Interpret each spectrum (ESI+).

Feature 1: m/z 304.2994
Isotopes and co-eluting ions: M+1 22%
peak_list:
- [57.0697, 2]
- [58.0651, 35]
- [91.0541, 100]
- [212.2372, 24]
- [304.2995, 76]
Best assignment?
[M]+ of C21H38N: Benzododecinium, CCCCCCCCCCCC[N+](C)(C)Cc1ccccc1, or an isomer much like it. Class: Benzene and substituted derivatives. (p = 0.97). Elutes at 1.3 min. Collision energy 50.
Chance of each structure for C21H38N [M]+: Benzododecinium, CCCCCCCCCCCC[N+](C)(C)Cc1ccccc1 (0.97); something else (0.03)
Assigned peaks: 58.0651 = C3H8N+; 91.0541 = C7H7+; 212.2372 = C14H30N+ loss of C7H8; 304.2995 = C21H38N+ (precursor)

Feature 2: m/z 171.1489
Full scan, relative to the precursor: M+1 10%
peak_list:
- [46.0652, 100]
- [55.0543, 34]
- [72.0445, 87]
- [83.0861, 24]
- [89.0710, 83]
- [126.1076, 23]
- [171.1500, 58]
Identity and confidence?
Best structure, with high confidence: 3-Cyclohexyl-1,1-dimethylurea, CN(C)C(=O)NC1CCCCC1 (C9H18N2O, [M+H]+). Class: Organic carbonic acids and derivatives. (p = 0.92). Elutes at 1.3 min. Collision energy 50.
Chance of each structure for C9H18N2O [M+H]+: 3-Cyclohexyl-1,1-dimethylurea, CN(C)C(=O)NC1CCCCC1 (0.92); something else (0.08)
Assigned peaks: 46.0652 = C2H8N+; 55.0543 = C4H7+; 72.0445 = C3H6NO+ loss of C6H13N; 83.0861 = C6H11+ (*C1CCCCC1); 89.0710 = C3H9N2O+ loss of C6H10; 171.1500 = C9H19N2O+ (precursor)

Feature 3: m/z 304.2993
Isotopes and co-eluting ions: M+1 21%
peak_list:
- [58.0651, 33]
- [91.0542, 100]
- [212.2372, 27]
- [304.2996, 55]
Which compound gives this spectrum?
Ion formula C21H38N+; adduct and structure open. (p = 1.00). Elutes at 1.2 min. Collision energy 50.
Assigned peaks: 58.0651 = C3H8N+; 91.0542 = C7H7+; 212.2372 = C14H30N+ loss of C7H8; 304.2996 = C21H38N+ (precursor)

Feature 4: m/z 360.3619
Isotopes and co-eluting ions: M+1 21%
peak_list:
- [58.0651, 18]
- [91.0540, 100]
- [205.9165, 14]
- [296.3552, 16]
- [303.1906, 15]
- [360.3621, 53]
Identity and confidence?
Ion formula C25H46N+; adduct and structure open. (p = 1.00). Elutes at 1.3 min. Collision energy 50.
Assigned peaks: 58.0651 = C3H8N+; 91.0540 = C7H7+; 360.3621 = C25H46N+ (precursor)

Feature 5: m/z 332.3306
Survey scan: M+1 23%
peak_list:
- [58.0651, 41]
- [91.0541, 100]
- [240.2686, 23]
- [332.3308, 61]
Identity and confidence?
[M]+ of C23H42N: Benzyl-dimethyl-tetradecylammonium, CCCCCCCCCCCCCC[N+](C)(C)Cc1ccccc1, or an isomer much like it. Class: Benzene and substituted derivatives. (p = 0.97). Elutes at 1.3 min. Collision energy 50.
Chance of each structure for C23H42N [M]+: Benzyl-dimethyl-tetradecylammonium, CCCCCCCCCCCCCC[N+](C)(C)Cc1ccccc1 (0.97); something else (0.03)
Assigned peaks: 58.0651 = C3H8N+; 91.0541 = C7H7+; 240.2686 = C16H34N+ loss of C7H8; 332.3308 = C23H42N+ (precursor)

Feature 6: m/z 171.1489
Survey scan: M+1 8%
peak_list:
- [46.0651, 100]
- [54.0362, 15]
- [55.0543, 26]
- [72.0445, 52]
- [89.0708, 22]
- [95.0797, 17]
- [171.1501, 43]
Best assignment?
Ion C9H19N2O+, likely [M+H]+ of C9H18N2O; structure open. Class: Organic carbonic acids and derivatives. (p = 0.98). Elutes at 1.2 min. Collision energy 50.
Chance of each structure for C9H18N2O [M+H]+: 3-Cyclohexyl-1,1-dimethylurea, CN(C)C(=O)NC1CCCCC1 (0.19); something else (0.81)
Assigned peaks: 46.0651 = C2H8N+; 55.0543 = C4H7+; 72.0445 = C3H6NO+ loss of C6H13N; 89.0708 = C3H9N2O+ loss of C6H10; 171.1501 = C9H19N2O+ (precursor)

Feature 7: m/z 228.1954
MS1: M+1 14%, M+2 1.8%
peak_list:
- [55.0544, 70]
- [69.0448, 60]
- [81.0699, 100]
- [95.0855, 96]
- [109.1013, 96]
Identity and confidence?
Ion formula C13H26NO2+; adduct and structure open. (p = 1.00). Elutes at 1.2 min. Collision energy 50.
Assigned peaks: 55.0544 = C4H7+; 81.0699 = C6H9+; 95.0855 = C7H11+; 109.1013 = C8H13+

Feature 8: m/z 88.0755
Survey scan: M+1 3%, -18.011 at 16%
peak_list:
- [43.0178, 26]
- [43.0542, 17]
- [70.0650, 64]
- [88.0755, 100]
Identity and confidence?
Ion C4H10NO+, likely [M+H]+ of C4H9NO; structure open. (p = 0.93). Elutes at 1.3 min. Collision energy 50.
Chance of each structure for C4H9NO [M+H]+: 3-aminobutan-2-one, CC(=O)C(C)N (0.19); something else (0.81)
Assigned peaks: 43.0178 = C2H3O+ loss of C2H7N; 43.0542 = C3H7+ loss of CH3NO; 70.0650 = C4H8N+ loss of H2O; 88.0755 = C4H10NO+ (precursor)

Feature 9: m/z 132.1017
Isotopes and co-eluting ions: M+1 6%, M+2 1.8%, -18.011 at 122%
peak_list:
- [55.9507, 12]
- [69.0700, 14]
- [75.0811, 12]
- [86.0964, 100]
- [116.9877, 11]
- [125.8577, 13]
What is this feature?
Ion C6H14NO2+, likely [M+H]+ of C6H13NO2; structure open. Class: Carboxylic acids and derivatives. (p = 0.95). Elutes at 1.2 min. Collision energy 50.
Chance of each structure for C6H13NO2 [M+H]+: Isoleucine, CCC(C)C(N)C(=O)O (0.26); Leucine, CC(C)CC(N)C(=O)O (0.07); something else (0.67)
Assigned peaks: 69.0700 = C5H9+ loss of CH5NO2; 75.0811 = C4H11O+ loss of C2H3NO; 86.0964 = C5H12N+ loss of CH2O2

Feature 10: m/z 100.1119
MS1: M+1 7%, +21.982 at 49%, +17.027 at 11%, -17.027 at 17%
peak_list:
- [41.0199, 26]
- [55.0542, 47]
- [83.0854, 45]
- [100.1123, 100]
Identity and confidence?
Ion formula C6H14N+; adduct and structure open. (p = 1.00). Elutes at 1.3 min. Collision energy 50.
Assigned peaks: 55.0542 = C4H7+ loss of C2H7N; 83.0854 = C6H11+ loss of NH3; 100.1123 = C6H14N+ (precursor)

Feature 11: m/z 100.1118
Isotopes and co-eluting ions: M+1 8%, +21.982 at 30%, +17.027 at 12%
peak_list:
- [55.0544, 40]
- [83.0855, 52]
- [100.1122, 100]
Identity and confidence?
Ion formula C6H14N+; adduct and structure open. (p = 1.00). Elutes at 1.2 min. Collision energy 50.
Assigned peaks: 55.0544 = C4H7+ loss of C2H7N; 83.0855 = C6H11+ loss of NH3; 100.1122 = C6H14N+ (precursor)

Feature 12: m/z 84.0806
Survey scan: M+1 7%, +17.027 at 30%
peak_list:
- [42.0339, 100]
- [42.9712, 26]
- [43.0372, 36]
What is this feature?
Ion formula C5H10N+; adduct and structure open. May be an in-source fragment. (p = 0.99). Elutes at 1.3 min. Collision energy 50.
Assigned peaks: 42.0339 = C2H4N+ loss of C3H6

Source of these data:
Instrument: Thermo Orbitrap Exploris 240
Run type: blank
Project: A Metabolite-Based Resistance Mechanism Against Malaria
